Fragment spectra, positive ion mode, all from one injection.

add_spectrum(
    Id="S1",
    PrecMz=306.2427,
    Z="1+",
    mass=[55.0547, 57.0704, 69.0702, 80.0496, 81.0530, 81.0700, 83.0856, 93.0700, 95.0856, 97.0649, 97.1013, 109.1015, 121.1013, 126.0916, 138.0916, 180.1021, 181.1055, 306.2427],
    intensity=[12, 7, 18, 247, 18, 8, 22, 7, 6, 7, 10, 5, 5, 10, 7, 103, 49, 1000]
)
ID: Composition C19H32NO2+; not identified further. It comes off at 3.8 min.
Assigned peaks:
306.2427 = precursor
180.1021 = C10H14NO2+
97.1013 = C7H13+
83.0856 = C6H11+
80.0496 = C5H6N+
69.0702 = C5H9+
55.0547 = C4H7+

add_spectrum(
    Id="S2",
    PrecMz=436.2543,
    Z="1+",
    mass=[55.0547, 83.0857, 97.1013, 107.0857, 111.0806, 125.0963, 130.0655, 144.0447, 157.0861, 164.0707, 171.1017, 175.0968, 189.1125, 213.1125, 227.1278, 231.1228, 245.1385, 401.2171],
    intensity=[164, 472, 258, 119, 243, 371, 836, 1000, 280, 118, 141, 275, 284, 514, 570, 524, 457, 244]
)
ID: Composition C20H38NO9+; not identified further. Likely class: Glycerolipids. It comes off at 3.8 min.
Assigned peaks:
401.2171 = C20H33O8+ (loss of H2O + NH3)
245.1385 = C12H21O5+
231.1228 = C11H19O5+
227.1278 = C12H19O4+
213.1125 = C11H17O4+
189.1125 = C9H17O4+
175.0968 = C8H15O4+
171.1017 = C9H15O3+
164.0707 = C9H10NO2+
157.0861 = C8H13O3+
125.0963 = C8H13O+
111.0806 = C7H11O+
107.0857 = C8H11+
97.1013 = C7H13+
83.0857 = C6H11+
55.0547 = C4H7+

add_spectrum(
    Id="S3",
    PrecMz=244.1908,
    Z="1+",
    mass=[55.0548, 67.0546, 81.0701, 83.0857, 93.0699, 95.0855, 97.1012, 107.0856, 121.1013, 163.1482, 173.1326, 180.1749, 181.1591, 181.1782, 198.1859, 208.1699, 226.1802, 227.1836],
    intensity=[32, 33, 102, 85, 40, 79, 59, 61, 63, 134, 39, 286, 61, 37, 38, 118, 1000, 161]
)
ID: Ion C13H26NO3+, likely [M+H]+ of C13H25NO3; structure open. Likely class: Fatty Acyls. It comes off at 3.8 min.
Assigned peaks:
226.1802 = C13H24NO2+ (loss of H2O)
208.1699 = C13H22NO+ (loss of 2 H2O)
181.1591 = C12H21O+ (loss of CH5NO2)
180.1749 = C12H22N+ (loss of CH2O2 + H2O)
163.1482 = C12H19+ (loss of CH7NO3)
121.1013 = C9H13+
107.0856 = C8H11+
97.1012 = C7H13+
95.0855 = C7H11+
83.0857 = C6H11+
81.0701 = C6H9+
Possible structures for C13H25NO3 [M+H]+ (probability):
13-amino-13-oxotridecanoic acid, NC(=O)CCCCCCCCCCCC(=O)O (in silico) 0.21
something else 0.79

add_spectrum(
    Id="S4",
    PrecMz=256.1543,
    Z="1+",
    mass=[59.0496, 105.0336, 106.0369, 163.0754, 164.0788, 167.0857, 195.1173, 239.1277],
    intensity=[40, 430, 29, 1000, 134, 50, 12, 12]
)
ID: Composition C13H22NO4+; not identified further. Likely class: Benzene and substituted derivatives. It comes off at 3.8 min.
Assigned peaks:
167.0857 = C13H11+ (loss of H11NO4)
163.0754 = C10H11O2+ (loss of C3H11NO2)
105.0336 = C7H5O+
59.0496 = C3H7O+

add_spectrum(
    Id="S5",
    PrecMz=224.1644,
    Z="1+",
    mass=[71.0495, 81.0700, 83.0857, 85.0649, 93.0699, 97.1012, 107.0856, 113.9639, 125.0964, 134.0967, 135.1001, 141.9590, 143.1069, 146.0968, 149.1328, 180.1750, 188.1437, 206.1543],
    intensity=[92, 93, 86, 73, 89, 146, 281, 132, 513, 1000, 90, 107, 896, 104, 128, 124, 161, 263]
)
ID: Composition C13H22NO2+; not identified further. It comes off at 3.9 min.
Assigned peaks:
206.1543 = C13H20NO+ (loss of H2O)
188.1437 = C13H18N+ (loss of 2 H2O)
180.1750 = C12H22N+ (loss of CO2)
149.1328 = C11H17+ (loss of C2H5NO2)
146.0968 = C10H12N+ (loss of C3H10O2)
143.1069 = C8H15O2+ (loss of C5H7N)
134.0967 = C9H12N+ (loss of C4H10O2)
125.0964 = C8H13O+ (loss of C5H9NO)
107.0856 = C8H11+
97.1012 = C7H13+
93.0699 = C7H9+
85.0649 = C5H9O+
83.0857 = C6H11+
81.0700 = C6H9+
71.0495 = C4H7O+

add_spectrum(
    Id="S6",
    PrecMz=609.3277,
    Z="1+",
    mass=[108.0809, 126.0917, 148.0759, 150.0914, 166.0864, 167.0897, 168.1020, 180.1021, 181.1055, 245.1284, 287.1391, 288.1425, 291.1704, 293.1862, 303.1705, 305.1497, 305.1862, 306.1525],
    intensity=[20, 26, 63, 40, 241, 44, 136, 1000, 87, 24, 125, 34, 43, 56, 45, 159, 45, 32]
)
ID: Composition C33H45N4O7+; not identified further. It comes off at 3.9 min.
Assigned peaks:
305.1862 = C17H25N2O3+
305.1497 = C16H21N2O4+
303.1705 = C17H23N2O3+
293.1862 = C16H25N2O3+
291.1704 = C16H23N2O3+
287.1391 = C16H19N2O3+
180.1021 = C10H14NO2+
168.1020 = C9H14NO2+
166.0864 = C9H12NO2+
150.0914 = C9H12NO+
148.0759 = C9H10NO+

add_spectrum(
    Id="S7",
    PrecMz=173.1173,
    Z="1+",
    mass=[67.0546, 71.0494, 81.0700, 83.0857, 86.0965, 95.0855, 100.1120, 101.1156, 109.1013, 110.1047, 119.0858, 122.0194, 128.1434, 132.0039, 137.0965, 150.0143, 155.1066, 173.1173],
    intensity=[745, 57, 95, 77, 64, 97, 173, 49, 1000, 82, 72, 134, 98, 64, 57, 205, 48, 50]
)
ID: Ion C9H17O3+, likely [M+H]+ of C9H16O3; structure open. It comes off at 3.9 min.
Assigned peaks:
173.1173 = precursor
155.1066 = C9H15O2+ (loss of H2O)
137.0965 = C9H13O+ (loss of 2 H2O)
119.0858 = C9H11+ (loss of 3 H2O)
109.1013 = C8H13+ (loss of CH2O2 + H2O)
95.0855 = C7H11+ (loss of C2H6O3)
83.0857 = C6H11+ (loss of C3H6O3)
81.0700 = C6H9+ (loss of C3H8O3)
71.0494 = C4H7O+
67.0546 = C5H7+

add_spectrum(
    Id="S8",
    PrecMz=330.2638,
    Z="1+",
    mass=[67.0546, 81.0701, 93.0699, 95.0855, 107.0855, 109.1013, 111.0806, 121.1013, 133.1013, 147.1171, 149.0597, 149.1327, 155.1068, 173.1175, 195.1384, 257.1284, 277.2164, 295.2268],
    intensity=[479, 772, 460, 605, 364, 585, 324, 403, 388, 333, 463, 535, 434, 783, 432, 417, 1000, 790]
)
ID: Ion C18H36NO4+, likely [M+NH4]+ of C18H32O4; structure open. It comes off at 3.9 min.
Assigned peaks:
295.2268 = C18H31O3+ (loss of H2O + NH3)
277.2164 = C18H29O2+ (loss of 2 H2O + NH3)
173.1175 = C9H17O3+
155.1068 = C9H15O2+
149.1327 = C11H17+
149.0597 = C9H9O2+
147.1171 = C11H15+
133.1013 = C10H13+
121.1013 = C9H13+
111.0806 = C7H11O+
109.1013 = C8H13+
107.0855 = C8H11+
95.0855 = C7H11+
93.0699 = C7H9+
81.0701 = C6H9+
67.0546 = C5H7+

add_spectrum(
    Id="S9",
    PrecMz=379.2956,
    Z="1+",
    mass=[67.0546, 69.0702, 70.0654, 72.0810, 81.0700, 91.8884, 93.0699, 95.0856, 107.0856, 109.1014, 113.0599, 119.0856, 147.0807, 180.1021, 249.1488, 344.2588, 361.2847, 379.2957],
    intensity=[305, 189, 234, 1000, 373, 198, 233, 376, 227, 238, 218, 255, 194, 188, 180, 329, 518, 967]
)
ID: Ion C22H39N2O3+, likely [M+H]+ of C22H38N2O3; structure open. It comes off at 3.9 min.
Assigned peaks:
379.2957 = precursor
361.2847 = C22H37N2O2+ (loss of H2O)
344.2588 = C22H34NO2+ (loss of H2O + NH3)
249.1488 = C15H21O3+
180.1021 = C10H14NO2+
147.0807 = C10H11O+
119.0856 = C9H11+
113.0599 = C6H9O2+
109.1014 = C8H13+
107.0856 = C8H11+
95.0856 = C7H11+
93.0699 = C7H9+
81.0700 = C6H9+
72.0810 = C4H10N+
70.0654 = C4H8N+
69.0702 = C5H9+
67.0546 = C5H7+

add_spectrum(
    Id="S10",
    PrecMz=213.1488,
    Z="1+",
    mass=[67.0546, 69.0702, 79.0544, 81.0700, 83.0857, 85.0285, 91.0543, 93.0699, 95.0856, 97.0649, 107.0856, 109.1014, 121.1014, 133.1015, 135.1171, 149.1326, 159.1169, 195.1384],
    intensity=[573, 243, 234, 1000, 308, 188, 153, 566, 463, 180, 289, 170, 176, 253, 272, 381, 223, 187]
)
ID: Composition C12H21O3+; not identified further. It comes off at 3.9 min.
Assigned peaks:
195.1384 = C12H19O2+ (loss of H2O)
159.1169 = C12H15+ (loss of 3 H2O)
149.1326 = C11H17+ (loss of CH2O2 + H2O)
135.1171 = C10H15+ (loss of C2H6O3)
133.1015 = C10H13+ (loss of C2H8O3)
121.1014 = C9H13+ (loss of C3H8O3)
109.1014 = C8H13+
107.0856 = C8H11+
97.0649 = C6H9O+
95.0856 = C7H11+
93.0699 = C7H9+
91.0543 = C7H7+
85.0285 = C4H5O2+
83.0857 = C6H11+
81.0700 = C6H9+
79.0544 = C6H7+
69.0702 = C5H9+
67.0546 = C5H7+

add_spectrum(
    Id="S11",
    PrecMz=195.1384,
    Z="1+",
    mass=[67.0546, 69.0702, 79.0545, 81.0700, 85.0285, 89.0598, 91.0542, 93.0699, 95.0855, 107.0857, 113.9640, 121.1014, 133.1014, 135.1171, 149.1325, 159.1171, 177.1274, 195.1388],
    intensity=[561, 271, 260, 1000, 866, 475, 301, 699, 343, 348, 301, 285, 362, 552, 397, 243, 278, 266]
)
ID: Composition C12H19O2+; not identified further. It comes off at 3.9 min.
Assigned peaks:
195.1388 = precursor
177.1274 = C12H17O+ (loss of H2O)
159.1171 = C12H15+ (loss of 2 H2O)
149.1325 = C11H17+ (loss of CH2O2)
135.1171 = C10H15+ (loss of C2H4O2)
133.1014 = C10H13+ (loss of C2H6O2)
121.1014 = C9H13+ (loss of C3H6O2)
107.0857 = C8H11+ (loss of C4H8O2)
95.0855 = C7H11+
93.0699 = C7H9+
91.0542 = C7H7+
85.0285 = C4H5O2+
81.0700 = C6H9+
79.0545 = C6H7+
69.0702 = C5H9+
67.0546 = C5H7+

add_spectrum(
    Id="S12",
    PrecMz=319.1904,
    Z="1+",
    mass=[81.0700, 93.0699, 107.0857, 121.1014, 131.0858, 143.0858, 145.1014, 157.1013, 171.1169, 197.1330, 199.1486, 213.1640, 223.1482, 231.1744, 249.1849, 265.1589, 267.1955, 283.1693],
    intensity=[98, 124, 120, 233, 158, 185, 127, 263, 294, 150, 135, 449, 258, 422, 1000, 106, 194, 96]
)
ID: Composition C19H27O4+; not identified further. It comes off at 4.0 min.
Assigned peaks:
283.1693 = C19H23O2+ (loss of 2 H2O)
265.1589 = C19H21O+ (loss of 3 H2O)
249.1849 = C16H25O2+ (loss of C3H2O2)
231.1744 = C16H23O+ (loss of C3H4O3)
223.1482 = C17H19+ (loss of C2H8O4)
213.1640 = C16H21+
199.1486 = C15H19+
197.1330 = C15H17+
171.1169 = C13H15+
157.1013 = C12H13+
145.1014 = C11H13+
143.0858 = C11H11+
131.0858 = C10H11+
121.1014 = C9H13+
107.0857 = C8H11+
93.0699 = C7H9+
81.0700 = C6H9+

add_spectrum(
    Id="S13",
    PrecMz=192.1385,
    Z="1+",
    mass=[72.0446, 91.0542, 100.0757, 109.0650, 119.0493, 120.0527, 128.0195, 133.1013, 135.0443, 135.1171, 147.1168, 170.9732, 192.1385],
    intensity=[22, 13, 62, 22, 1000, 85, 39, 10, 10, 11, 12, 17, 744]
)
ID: Composition C12H18NO+; not identified further. It comes off at 4.0 min.
Assigned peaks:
192.1385 = precursor
119.0493 = C8H7O+ (loss of C4H11N)
100.0757 = C5H10NO+ (loss of C7H8)

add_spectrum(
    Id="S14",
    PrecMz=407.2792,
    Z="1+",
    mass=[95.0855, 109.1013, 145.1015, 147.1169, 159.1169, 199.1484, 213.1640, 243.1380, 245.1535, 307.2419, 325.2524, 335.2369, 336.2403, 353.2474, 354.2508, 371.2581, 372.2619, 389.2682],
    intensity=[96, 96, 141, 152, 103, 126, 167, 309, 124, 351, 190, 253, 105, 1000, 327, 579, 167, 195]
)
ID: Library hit: 3-alpha-7-beta-12-keto; C24H38O5; [M+H]+; CC(CCC(=O)O)C1CCC2C3C(O)CC4CC(O)CCC4(C)C3CC(=O)C12C. Regioisomers cannot be ruled out by MS2. It comes off at 4.0 min.
Assigned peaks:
389.2682 = C24H37O4+ (loss of H2O)
371.2581 = C24H35O3+ (loss of 2 H2O)
353.2474 = C24H33O2+ (loss of 3 H2O)
335.2369 = C24H31O+ (loss of H8O4)
325.2524 = C23H33O+ (loss of CH6O4)
307.2419 = C23H31+
245.1535 = C16H21O2+
213.1640 = C16H21+
199.1484 = C15H19+
159.1169 = C12H15+
147.1169 = C11H15+
145.1015 = C11H13+
109.1013 = C8H13+
95.0855 = C7H11+

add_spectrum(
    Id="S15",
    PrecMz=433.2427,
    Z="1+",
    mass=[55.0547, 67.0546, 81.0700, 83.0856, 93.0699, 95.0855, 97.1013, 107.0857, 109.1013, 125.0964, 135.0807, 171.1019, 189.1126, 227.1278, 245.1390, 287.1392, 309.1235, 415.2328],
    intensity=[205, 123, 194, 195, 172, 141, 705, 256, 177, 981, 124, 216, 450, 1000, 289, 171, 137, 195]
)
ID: Best ion formula, uncertain: C21H37O9+. It comes off at 4.1 min.
Assigned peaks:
415.2328 = C21H35O8+ (loss of H2O)
245.1390 = C12H21O5+
227.1278 = C12H19O4+
189.1126 = C9H17O4+
171.1019 = C9H15O3+
135.0807 = C9H11O+
125.0964 = C8H13O+
109.1013 = C8H13+
107.0857 = C8H11+
97.1013 = C7H13+
95.0855 = C7H11+
93.0699 = C7H9+
83.0856 = C6H11+
81.0700 = C6H9+
67.0546 = C5H7+
55.0547 = C4H7+

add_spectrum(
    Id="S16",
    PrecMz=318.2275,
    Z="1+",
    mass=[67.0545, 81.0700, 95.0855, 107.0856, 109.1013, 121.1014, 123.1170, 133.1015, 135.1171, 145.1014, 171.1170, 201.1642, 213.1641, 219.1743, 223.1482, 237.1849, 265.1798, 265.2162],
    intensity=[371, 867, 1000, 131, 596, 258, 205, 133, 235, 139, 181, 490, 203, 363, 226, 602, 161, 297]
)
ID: Ion C16H32NO5+, likely [M+NH4]+ of C16H28O5; structure open. It comes off at 4.1 min.
Assigned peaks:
265.1798 = C16H25O3+ (loss of 2 H2O + NH3)
237.1849 = C15H25O2+ (loss of CH7NO3)
219.1743 = C15H23O+ (loss of CH9NO4)
201.1642 = C15H21+
171.1170 = C13H15+
145.1014 = C11H13+
135.1171 = C10H15+
133.1015 = C10H13+
123.1170 = C9H15+
121.1014 = C9H13+
109.1013 = C8H13+
107.0856 = C8H11+
95.0855 = C7H11+
81.0700 = C6H9+
67.0545 = C5H7+

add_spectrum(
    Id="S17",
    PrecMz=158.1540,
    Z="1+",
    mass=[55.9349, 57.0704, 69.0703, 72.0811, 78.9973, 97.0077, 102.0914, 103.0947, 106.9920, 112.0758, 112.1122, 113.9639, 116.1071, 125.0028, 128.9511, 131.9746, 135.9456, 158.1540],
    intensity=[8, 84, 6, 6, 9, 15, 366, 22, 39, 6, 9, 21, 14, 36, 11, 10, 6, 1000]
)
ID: Composition C9H20NO+; not identified further. It comes off at 4.1 min.
Assigned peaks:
158.1540 = precursor
102.0914 = C5H12NO+ (loss of C4H8)
57.0704 = C4H9+

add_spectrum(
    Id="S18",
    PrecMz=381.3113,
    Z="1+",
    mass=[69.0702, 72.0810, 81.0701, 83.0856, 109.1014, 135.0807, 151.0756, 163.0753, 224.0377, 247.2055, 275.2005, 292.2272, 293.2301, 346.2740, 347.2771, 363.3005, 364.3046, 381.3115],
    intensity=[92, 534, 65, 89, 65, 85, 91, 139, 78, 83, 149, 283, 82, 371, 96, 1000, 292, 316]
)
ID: Ion C22H41N2O3+, likely [M+H]+ of C22H40N2O3; structure open. It comes off at 4.1 min.
Assigned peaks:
381.3115 = precursor
363.3005 = C22H39N2O2+ (loss of H2O)
346.2740 = C22H36NO2+ (loss of H2O + NH3)
292.2272 = C18H30NO2+ (loss of C4H11NO)
247.2055 = C17H27O+
163.0753 = C10H11O2+
151.0756 = C9H11O2+
135.0807 = C9H11O+
109.1014 = C8H13+
83.0856 = C6H11+
81.0701 = C6H9+
72.0810 = C4H10N+
69.0702 = C5H9+

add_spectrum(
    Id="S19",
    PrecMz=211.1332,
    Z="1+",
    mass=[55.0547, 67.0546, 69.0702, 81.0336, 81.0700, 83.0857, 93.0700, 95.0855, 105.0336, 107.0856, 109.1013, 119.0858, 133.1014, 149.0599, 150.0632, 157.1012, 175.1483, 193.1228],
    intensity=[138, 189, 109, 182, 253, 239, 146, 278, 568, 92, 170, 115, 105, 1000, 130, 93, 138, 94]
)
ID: Composition C12H19O3+; not identified further. It comes off at 4.1 min.
Assigned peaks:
193.1228 = C12H17O2+ (loss of H2O)
157.1012 = C12H13+ (loss of 3 H2O)
149.0599 = C9H9O2+ (loss of C3H10O)
133.1014 = C10H13+ (loss of C2H6O3)
119.0858 = C9H11+ (loss of C3H8O3)
109.1013 = C8H13+
107.0856 = C8H11+
105.0336 = C7H5O+
95.0855 = C7H11+
93.0700 = C7H9+
83.0857 = C6H11+
81.0700 = C6H9+
81.0336 = C5H5O+
69.0702 = C5H9+
67.0546 = C5H7+
55.0547 = C4H7+

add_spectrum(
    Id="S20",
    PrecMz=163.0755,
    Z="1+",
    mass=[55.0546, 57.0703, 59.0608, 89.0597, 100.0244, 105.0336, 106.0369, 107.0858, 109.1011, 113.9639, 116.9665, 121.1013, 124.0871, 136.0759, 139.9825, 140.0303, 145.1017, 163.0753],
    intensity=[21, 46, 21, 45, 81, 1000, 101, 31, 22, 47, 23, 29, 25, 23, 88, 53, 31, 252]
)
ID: Composition C10H11O2+; not identified further. It comes off at 4.2 min.
Assigned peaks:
163.0753 = precursor
105.0336 = C7H5O+ (loss of C3H6O)
Possible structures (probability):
3-hydroxypropyl benzoate, O=C(OCCCO)c1ccccc1 as [M+H-H2O]+ 0.05
Benzoylacetone, CC(=O)CC(=O)c1ccccc1 as [M+H]+ 0.05
Allyl benzoate, C=CCOC(=O)c1ccccc1 as [M+H]+ 0.04
something else 0.86

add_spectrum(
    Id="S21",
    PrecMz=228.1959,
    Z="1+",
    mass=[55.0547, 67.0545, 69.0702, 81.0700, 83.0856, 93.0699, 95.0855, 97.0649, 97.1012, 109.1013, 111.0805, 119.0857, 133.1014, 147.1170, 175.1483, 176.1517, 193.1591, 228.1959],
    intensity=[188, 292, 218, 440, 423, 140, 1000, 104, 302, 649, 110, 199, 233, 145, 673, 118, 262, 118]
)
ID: Composition C13H26NO2+; not identified further. Likely class: Fatty Acyls. It comes off at 4.2 min.
Assigned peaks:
228.1959 = precursor
193.1591 = C13H21O+ (loss of H2O + NH3)
175.1483 = C13H19+ (loss of 2 H2O + NH3)
147.1170 = C11H15+ (loss of C2H11NO2)
133.1014 = C10H13+ (loss of C3H13NO2)
119.0857 = C9H11+
111.0805 = C7H11O+
109.1013 = C8H13+
97.1012 = C7H13+
97.0649 = C6H9O+
95.0855 = C7H11+
93.0699 = C7H9+
83.0856 = C6H11+
81.0700 = C6H9+
69.0702 = C5H9+
67.0545 = C5H7+
55.0547 = C4H7+

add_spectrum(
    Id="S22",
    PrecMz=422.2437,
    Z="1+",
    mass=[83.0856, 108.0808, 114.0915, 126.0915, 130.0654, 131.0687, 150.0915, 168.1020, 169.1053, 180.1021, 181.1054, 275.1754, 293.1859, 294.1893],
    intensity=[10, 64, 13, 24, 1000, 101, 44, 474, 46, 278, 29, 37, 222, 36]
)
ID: Ion C25H32N3O3+, likely [M+H]+ of C25H31N3O3; structure open. It comes off at 4.2 min.
Assigned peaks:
293.1859 = C16H25N2O3+
180.1021 = C10H14NO2+
168.1020 = C9H14NO2+
150.0915 = C9H12NO+
130.0654 = C9H8N+
108.0808 = C7H10N+

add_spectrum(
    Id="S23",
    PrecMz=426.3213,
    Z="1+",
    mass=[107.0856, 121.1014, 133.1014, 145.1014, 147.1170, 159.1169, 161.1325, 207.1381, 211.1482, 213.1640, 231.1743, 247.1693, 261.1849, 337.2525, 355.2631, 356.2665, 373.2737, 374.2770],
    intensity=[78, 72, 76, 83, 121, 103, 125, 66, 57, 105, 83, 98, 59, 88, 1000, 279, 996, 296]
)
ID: cholic acid, C24H40O5, [M+NH4]+, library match (level 2). SMILES CC(CCC(=O)O)C1CCC2C3C(O)CC4CC(O)CCC4(C)C3CC(O)C12C. It comes off at 4.2 min.
Assigned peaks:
373.2737 = C24H37O3+ (loss of 2 H2O + NH3)
355.2631 = C24H35O2+ (loss of H9NO3)
337.2525 = C24H33O+ (loss of H11NO4)
213.1640 = C16H21+
161.1325 = C12H17+
159.1169 = C12H15+
147.1170 = C11H15+
145.1014 = C11H13+
133.1014 = C10H13+
121.1014 = C9H13+
107.0856 = C8H11+

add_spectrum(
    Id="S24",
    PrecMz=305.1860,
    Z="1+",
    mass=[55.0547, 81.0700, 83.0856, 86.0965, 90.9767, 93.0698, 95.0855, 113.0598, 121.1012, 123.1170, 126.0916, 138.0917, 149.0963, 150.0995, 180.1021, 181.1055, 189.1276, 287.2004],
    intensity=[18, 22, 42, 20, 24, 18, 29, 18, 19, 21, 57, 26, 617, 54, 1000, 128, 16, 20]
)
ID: Composition C17H25N2O3+; not identified further. Another ion of the same compound would help confirm this. It comes off at 4.3 min.
Assigned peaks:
180.1021 = C10H14NO2+
149.0963 = C10H13O+
126.0916 = C7H12NO+
83.0856 = C6H11+

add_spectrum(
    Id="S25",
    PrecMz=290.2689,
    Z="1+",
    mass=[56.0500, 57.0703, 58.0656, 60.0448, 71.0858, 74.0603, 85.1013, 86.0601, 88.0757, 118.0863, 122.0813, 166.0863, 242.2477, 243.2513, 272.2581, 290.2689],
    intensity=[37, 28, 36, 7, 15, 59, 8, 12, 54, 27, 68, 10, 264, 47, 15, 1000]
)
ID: Ion C16H36NO3+, likely [M+H]+ of C16H35NO3; structure open. Likely class: Organonitrogen compounds. It comes off at 4.3 min.
Assigned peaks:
290.2689 = precursor
272.2581 = C16H34NO2+ (loss of H2O)
242.2477 = C15H32NO+ (loss of CH4O2)
122.0813 = C4H12NO3+
118.0863 = C5H12NO2+
88.0757 = C4H10NO+
86.0601 = C4H8NO+
74.0603 = C3H8NO+
71.0858 = C5H11+
58.0656 = C3H8N+
57.0703 = C4H9+
56.0500 = C3H6N+
Possible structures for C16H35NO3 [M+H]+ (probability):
N,N-bis(2-hydroxyethyl)dodecan-1-amine oxide, CCCCCCCCCCCC[N+]([O-])(CCO)CCO 0.49
something else 0.51

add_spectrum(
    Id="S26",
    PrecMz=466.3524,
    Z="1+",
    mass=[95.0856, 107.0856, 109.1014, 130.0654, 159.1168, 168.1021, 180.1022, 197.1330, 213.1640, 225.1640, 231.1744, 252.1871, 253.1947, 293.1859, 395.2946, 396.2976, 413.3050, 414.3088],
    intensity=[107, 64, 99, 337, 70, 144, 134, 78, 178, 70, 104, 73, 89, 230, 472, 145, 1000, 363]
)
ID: Composition C27H48NO5+; not identified further. It comes off at 4.3 min.
Assigned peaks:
413.3050 = C27H41O3+ (loss of 2 H2O + NH3)
395.2946 = C27H39O2+ (loss of H9NO3)
253.1947 = C19H25+
231.1744 = C16H23O+
225.1640 = C17H21+
213.1640 = C16H21+
197.1330 = C15H17+
180.1022 = C10H14NO2+
168.1021 = C9H14NO2+
159.1168 = C12H15+
109.1014 = C8H13+
107.0856 = C8H11+
95.0856 = C7H11+

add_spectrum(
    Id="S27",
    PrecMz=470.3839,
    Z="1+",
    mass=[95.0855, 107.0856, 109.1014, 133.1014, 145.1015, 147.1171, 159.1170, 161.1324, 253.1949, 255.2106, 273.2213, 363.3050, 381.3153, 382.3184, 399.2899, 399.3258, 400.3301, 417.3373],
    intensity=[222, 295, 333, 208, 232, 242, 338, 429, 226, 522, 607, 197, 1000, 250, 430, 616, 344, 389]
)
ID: Ion C27H52NO5+, likely [M+NH4]+ of C27H48O5; structure open. Likely class: Steroids and steroid derivatives. It comes off at 4.3 min.
Assigned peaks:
417.3373 = C27H45O3+ (loss of 2 H2O + NH3)
399.3258 = C27H43O2+ (loss of H9NO3)
381.3153 = C27H41O+ (loss of H11NO4)
255.2106 = C19H27+
253.1949 = C19H25+
161.1324 = C12H17+
159.1170 = C12H15+
147.1171 = C11H15+
145.1015 = C11H13+
133.1014 = C10H13+
109.1014 = C8H13+
107.0856 = C8H11+
95.0855 = C7H11+

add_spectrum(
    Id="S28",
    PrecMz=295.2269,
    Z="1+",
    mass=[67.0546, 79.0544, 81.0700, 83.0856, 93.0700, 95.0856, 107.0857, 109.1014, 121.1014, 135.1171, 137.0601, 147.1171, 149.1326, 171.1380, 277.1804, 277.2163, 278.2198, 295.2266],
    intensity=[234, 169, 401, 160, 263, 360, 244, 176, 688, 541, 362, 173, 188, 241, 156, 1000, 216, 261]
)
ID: Composition C18H31O3+; not identified further. It comes off at 4.4 min.
Assigned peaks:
295.2266 = precursor
277.2163 = C18H29O2+ (loss of H2O)
171.1380 = C10H19O2+
149.1326 = C11H17+
147.1171 = C11H15+
137.0601 = C8H9O2+
135.1171 = C10H15+
121.1014 = C9H13+
109.1014 = C8H13+
107.0857 = C8H11+
95.0856 = C7H11+
93.0700 = C7H9+
83.0856 = C6H11+
81.0700 = C6H9+
79.0544 = C6H7+
67.0546 = C5H7+

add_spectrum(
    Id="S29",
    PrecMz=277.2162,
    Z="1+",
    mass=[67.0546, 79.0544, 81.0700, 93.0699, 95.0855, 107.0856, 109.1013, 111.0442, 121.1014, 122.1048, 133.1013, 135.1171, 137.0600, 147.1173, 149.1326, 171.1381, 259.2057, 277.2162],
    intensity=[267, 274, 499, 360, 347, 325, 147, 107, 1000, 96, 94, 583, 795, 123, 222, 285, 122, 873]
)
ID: Composition C18H29O2+; not identified further. It comes off at 4.4 min.
Assigned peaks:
277.2162 = precursor
259.2057 = C18H27O+ (loss of H2O)
171.1381 = C10H19O2+
149.1326 = C11H17+
147.1173 = C11H15+
137.0600 = C8H9O2+
135.1171 = C10H15+
133.1013 = C10H13+
121.1014 = C9H13+
111.0442 = C6H7O2+
109.1013 = C8H13+
107.0856 = C8H11+
95.0855 = C7H11+
93.0699 = C7H9+
81.0700 = C6H9+
79.0544 = C6H7+
67.0546 = C5H7+

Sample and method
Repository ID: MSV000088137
